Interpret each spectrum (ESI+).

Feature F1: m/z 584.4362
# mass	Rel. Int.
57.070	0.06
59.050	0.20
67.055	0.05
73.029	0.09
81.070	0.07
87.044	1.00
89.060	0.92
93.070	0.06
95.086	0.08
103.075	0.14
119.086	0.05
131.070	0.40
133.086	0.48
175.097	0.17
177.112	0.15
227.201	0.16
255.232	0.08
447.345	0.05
Ion C29H62NO10+, likely [M+NH4]+ of C29H58O10; structure open. Estimated probability 0.95. Retention time: 7.4 min.

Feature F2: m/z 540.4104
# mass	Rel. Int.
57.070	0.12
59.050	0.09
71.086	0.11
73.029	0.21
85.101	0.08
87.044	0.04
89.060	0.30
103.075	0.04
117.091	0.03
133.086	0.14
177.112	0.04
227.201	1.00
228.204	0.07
Main product ions: 227.201 C14H27O2+, 89.060 C4H9O2+, 73.029 C3H5O2+, 71.086 C5H11+, 59.050 C3H7O+, 57.070 C4H9+. Ion C27H58NO9+, likely [M+NH4]+ of C27H54O9; structure open. Estimated probability 0.94. Retention time: 7.5 min.
Chance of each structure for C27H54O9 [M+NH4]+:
CCCCCCCCCCCC(=O)OCCOCCOCCOCCOCCOCCOCCOC: 0.30
other: 0.70

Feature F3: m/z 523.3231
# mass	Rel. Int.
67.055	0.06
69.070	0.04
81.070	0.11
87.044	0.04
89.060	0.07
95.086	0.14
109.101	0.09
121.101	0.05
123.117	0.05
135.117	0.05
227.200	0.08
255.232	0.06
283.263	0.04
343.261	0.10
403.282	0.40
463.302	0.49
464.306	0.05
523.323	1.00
Ion C27H48NaO8+, likely [M+Na]+ of C27H48O8; structure open. Estimated probability 0.98. Retention time: 7.5 min.
Chance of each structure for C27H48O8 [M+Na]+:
2,3-diacetyloxypropyl 12-acetyloxyoctadecanoate, CCCCCCC(CCCCCCCCCCC(=O)OCC(COC(C)=O)OC(C)=O)OC(C)=O: 0.12
other: 0.88

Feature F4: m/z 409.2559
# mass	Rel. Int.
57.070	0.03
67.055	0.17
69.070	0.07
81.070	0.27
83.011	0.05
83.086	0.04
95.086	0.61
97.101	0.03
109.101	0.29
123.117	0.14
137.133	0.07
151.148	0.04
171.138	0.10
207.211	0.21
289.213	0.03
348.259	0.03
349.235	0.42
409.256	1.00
Ion C21H38NaO6+, likely [M+Na]+ of C21H38O6; structure open. Estimated probability 0.99. Retention time: 7.6 min.
Chance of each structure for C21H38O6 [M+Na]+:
(2,3-diacetyloxy-4-methyltetradecyl) acetate, CCCCCCCCCCC(C)C(OC(C)=O)C(COC(C)=O)OC(C)=O: 0.05
(6,10-diacetyloxy-3,7,11-trimethyldodecyl) acetate, CC(=O)OCCC(C)CCC(OC(C)=O)C(C)CCC(OC(C)=O)C(C)C: 0.05
CCCCCCCCCCCCC(OC(C)=O)C(COC(C)=O)OC(C)=O (in silico): 0.04
other: 0.86

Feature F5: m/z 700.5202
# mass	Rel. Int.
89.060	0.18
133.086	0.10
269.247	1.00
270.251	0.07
Main product ions: 269.247 C17H33O2+, 89.060 C4H9O2+. Ion C35H74NO12+, likely [M+NH4]+ of C35H70O12; structure open. Likely class: Fatty Acyls. Estimated probability 0.92. Retention time: 7.6 min.
Chance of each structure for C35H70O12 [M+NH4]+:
CCCCCCCCCCCCCCC(=O)OCCOCCOCCOCCOCCOCCOCCOCCOCCOCCO (in silico): 0.16
CC(C)CCCCCCCCCCCC(=O)OCCOCCOCCOCCOCCOCCOCCOCCOCCOCCO (in silico): 0.03
other: 0.81

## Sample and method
Sample origin: Homo sapiens
Mass spectrometer: Q Exactive
Study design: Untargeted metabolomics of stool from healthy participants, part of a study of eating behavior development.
Extract: ethanol-water (9:1)
Material: stool
Clinical group: healthy
Method: C18 RP-UHPLC, Q Exactive, positive mode
Dataset: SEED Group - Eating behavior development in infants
